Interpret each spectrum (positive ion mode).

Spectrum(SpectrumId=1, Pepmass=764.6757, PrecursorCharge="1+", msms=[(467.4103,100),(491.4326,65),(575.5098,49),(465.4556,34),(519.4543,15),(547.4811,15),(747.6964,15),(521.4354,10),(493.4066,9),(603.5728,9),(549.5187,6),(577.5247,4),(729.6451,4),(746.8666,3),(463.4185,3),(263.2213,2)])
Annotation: Ion formula C47H90NO6+; adduct and structure open. Likely class: Glycerolipids. RT 1568 s.
Annotated peaks: 603.5728 = C40H75O3+; 491.4326 = C31H57NO3+•; 467.4103 = C29H55O4+

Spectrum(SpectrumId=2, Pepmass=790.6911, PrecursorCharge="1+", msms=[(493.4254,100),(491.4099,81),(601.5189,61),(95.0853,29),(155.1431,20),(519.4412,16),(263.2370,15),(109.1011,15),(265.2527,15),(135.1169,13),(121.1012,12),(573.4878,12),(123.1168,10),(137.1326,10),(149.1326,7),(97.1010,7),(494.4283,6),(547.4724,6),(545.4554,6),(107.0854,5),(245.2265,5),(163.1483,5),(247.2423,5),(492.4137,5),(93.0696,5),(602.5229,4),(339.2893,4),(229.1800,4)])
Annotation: [M+NH4]+ of TG 46:3, C49H88O6 (rule-based lipid annotation). RT 1568 s.
Annotated peaks: 601.5189 = C39H69O4+; 573.4878 = C37H65O4+; 547.4724 = C35H63O4+; 545.4554 = C35H61O4+; 519.4412 = C33H59O4+; 493.4254 = C31H57O4+; 491.4099 = C31H55O4+; 339.2893 = C21H39O3+; 265.2527 = C18H33O+; 263.2370 = C18H31O+; 247.2423 = C18H31+; 245.2265 = C18H29+; 163.1483 = C12H19+; 155.1431 = C10H19O+; 149.1326 = C11H17+; 137.1326 = C10H17+; 135.1169 = C10H15+; 123.1168 = C9H15+; 121.1012 = C9H13+; 109.1011 = C8H13+; 107.0854 = C8H11+; 97.1010 = C7H13+; 95.0853 = C7H11+; 93.0696 = C7H9+

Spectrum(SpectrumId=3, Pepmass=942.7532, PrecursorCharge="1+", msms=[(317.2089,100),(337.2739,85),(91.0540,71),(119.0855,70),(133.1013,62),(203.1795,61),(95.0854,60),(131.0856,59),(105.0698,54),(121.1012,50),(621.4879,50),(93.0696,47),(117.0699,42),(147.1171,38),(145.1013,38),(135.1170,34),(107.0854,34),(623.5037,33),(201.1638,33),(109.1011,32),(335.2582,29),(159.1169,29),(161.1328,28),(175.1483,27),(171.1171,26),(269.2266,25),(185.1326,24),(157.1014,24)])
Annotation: Level 3: TG 58:11 | C61H96O6 | [M+NH4]+. RT 1570 s.
Annotated peaks: 623.5037 = C41H67O4+; 621.4879 = C41H65O4+; 337.2739 = C21H37O3+; 335.2582 = C21H35O3+; 269.2266 = C20H29+; 203.1795 = C15H23+; 201.1638 = C15H21+; 185.1326 = C14H17+; 175.1483 = C13H19+; 171.1171 = C13H15+; 161.1328 = C12H17+; 159.1169 = C12H15+; 157.1014 = C12H13+; 147.1171 = C11H15+; 145.1013 = C11H13+; 135.1170 = C10H15+; 133.1013 = C10H13+; 131.0856 = C10H11+; 121.1012 = C9H13+; 119.0855 = C9H11+; 117.0699 = C9H9+; 109.1011 = C8H13+; 107.0854 = C8H11+; 105.0698 = C8H9+; 95.0854 = C7H11+; 93.0696 = C7H9+; 91.0540 = C7H7+

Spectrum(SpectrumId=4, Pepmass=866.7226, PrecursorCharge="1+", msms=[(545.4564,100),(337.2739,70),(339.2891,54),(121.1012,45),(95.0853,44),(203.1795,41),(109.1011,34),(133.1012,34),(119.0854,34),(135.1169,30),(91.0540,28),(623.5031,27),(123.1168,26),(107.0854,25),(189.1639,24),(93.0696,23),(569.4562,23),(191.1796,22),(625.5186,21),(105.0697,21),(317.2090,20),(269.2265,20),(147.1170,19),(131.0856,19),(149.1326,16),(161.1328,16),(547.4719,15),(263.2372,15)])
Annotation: [M+NH4]+ of TG 52:7, C55H92O6 (rule-based lipid annotation). RT 1574 s.
Annotated peaks: 625.5186 = C41H69O4+; 623.5031 = C41H67O4+; 569.4562 = C37H61O4+; 547.4719 = C35H63O4+; 545.4564 = C35H61O4+; 339.2891 = C21H39O3+; 337.2739 = C21H37O3+; 269.2265 = C20H29+; 263.2372 = C18H31O+; 203.1795 = C15H23+; 191.1796 = C14H23+; 189.1639 = C14H21+; 161.1328 = C12H17+; 149.1326 = C11H17+; 147.1170 = C11H15+; 135.1169 = C10H15+; 133.1012 = C10H13+; 131.0856 = C10H11+; 123.1168 = C9H15+; 121.1012 = C9H13+; 119.0854 = C9H11+; 109.1011 = C8H13+; 107.0854 = C8H11+; 105.0697 = C8H9+; 95.0853 = C7H11+; 93.0696 = C7H9+; 91.0540 = C7H7+

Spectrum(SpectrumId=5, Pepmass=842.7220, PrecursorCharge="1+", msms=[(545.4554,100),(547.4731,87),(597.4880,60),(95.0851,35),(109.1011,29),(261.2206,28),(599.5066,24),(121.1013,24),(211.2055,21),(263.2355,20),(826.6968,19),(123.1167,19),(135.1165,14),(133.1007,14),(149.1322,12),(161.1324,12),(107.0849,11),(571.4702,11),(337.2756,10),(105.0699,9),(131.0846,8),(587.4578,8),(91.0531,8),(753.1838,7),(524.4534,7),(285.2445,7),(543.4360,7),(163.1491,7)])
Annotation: triacylglycerol; TG 50:5; C53H92O6; [M+NH4]+. RT 1579 s.
Annotated peaks: 597.4880 = C39H65O4+; 571.4702 = C37H63O4+; 547.4731 = C35H63O4+; 545.4554 = C35H61O4+; 261.2206 = C18H29O+; 211.2055 = C14H27O+; 161.1324 = C12H17+; 149.1322 = C11H17+; 135.1165 = C10H15+; 133.1007 = C10H13+; 131.0846 = C10H11+; 123.1167 = C9H15+; 121.1013 = C9H13+; 109.1011 = C8H13+; 107.0849 = C8H11+; 105.0699 = C8H9+; 95.0851 = C7H11+

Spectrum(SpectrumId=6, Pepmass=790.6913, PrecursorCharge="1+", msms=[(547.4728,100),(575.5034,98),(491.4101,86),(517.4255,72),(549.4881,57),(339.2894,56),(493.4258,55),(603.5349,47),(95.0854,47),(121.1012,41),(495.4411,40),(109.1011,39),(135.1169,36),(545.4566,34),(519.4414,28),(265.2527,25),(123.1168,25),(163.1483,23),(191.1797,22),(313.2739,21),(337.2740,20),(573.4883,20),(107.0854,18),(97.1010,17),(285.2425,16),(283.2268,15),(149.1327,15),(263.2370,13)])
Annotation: [M+NH4]+ of TG 46:3, C49H88O6 (rule-based lipid annotation). RT 1580 s.
Annotated peaks: 603.5349 = C39H71O4+; 575.5034 = C37H67O4+; 573.4883 = C37H65O4+; 549.4881 = C35H65O4+; 547.4728 = C35H63O4+; 545.4566 = C35H61O4+; 519.4414 = C33H59O4+; 517.4255 = C33H57O4+; 495.4411 = C31H59O4+; 493.4258 = C31H57O4+; 491.4101 = C31H55O4+; 339.2894 = C21H39O3+; 337.2740 = C21H37O3+; 313.2739 = C19H37O3+; 285.2425 = C17H33O3+; 283.2268 = C17H31O3+; 265.2527 = C18H33O+; 263.2370 = C18H31O+; 191.1797 = C14H23+; 163.1483 = C12H19+; 149.1327 = C11H17+; 135.1169 = C10H15+; 123.1168 = C9H15+; 121.1012 = C9H13+; 109.1011 = C8H13+; 107.0854 = C8H11+; 97.1010 = C7H13+; 95.0854 = C7H11+

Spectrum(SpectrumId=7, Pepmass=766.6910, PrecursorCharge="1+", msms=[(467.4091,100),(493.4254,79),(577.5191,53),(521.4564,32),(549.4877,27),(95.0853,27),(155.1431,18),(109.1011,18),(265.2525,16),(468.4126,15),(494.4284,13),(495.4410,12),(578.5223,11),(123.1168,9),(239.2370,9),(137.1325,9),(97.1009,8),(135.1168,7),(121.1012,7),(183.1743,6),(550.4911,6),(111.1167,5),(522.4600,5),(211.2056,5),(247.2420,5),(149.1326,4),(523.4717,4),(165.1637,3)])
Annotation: Lipid: TG 44:1 (C47H88O6, [M+NH4]+). RT 1598 s.
Annotated peaks: 577.5191 = C37H69O4+; 549.4877 = C35H65O4+; 521.4564 = C33H61O4+; 495.4410 = C31H59O4+; 493.4254 = C31H57O4+; 467.4091 = C29H55O4+; 265.2525 = C18H33O+; 247.2420 = C18H31+; 239.2370 = C16H31O+; 211.2056 = C14H27O+; 183.1743 = C12H23O+; 155.1431 = C10H19O+; 149.1326 = C11H17+; 137.1325 = C10H17+; 135.1168 = C10H15+; 123.1168 = C9H15+; 121.1012 = C9H13+; 111.1167 = C8H15+; 109.1011 = C8H13+; 97.1009 = C7H13+; 95.0853 = C7H11+

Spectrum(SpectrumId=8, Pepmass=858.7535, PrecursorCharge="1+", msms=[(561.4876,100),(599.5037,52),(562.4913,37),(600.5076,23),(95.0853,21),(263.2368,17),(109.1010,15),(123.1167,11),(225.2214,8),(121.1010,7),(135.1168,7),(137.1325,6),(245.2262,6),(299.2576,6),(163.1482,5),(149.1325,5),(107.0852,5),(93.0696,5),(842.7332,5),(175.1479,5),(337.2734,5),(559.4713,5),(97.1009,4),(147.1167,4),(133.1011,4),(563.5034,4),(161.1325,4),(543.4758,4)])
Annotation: triacylglycerol; TG 51:4; C54H96O6; [M+NH4]+. RT 1623 s.
Annotated peaks: 599.5037 = C39H67O4+; 563.5034 = C36H67O4+; 561.4876 = C36H65O4+; 559.4713 = C36H63O4+; 337.2734 = C21H37O3+; 299.2576 = C18H35O3+; 263.2368 = C18H31O+; 245.2262 = C18H29+; 225.2214 = C15H29O+; 175.1479 = C13H19+; 163.1482 = C12H19+; 149.1325 = C11H17+; 147.1167 = C11H15+; 137.1325 = C10H17+; 135.1168 = C10H15+; 133.1011 = C10H13+; 123.1167 = C9H15+; 121.1010 = C9H13+; 109.1010 = C8H13+; 107.0852 = C8H11+; 97.1009 = C7H13+; 95.0853 = C7H11+; 93.0696 = C7H9+

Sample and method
Organism or sample type: Homo sapiens
MS platform: LTQ Velos ETD
Study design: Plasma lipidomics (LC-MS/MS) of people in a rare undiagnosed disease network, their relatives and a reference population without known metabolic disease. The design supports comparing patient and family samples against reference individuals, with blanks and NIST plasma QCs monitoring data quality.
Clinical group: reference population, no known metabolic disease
Method: LC-MS/MS lipidomics positive mode
Material: blood plasma
Study: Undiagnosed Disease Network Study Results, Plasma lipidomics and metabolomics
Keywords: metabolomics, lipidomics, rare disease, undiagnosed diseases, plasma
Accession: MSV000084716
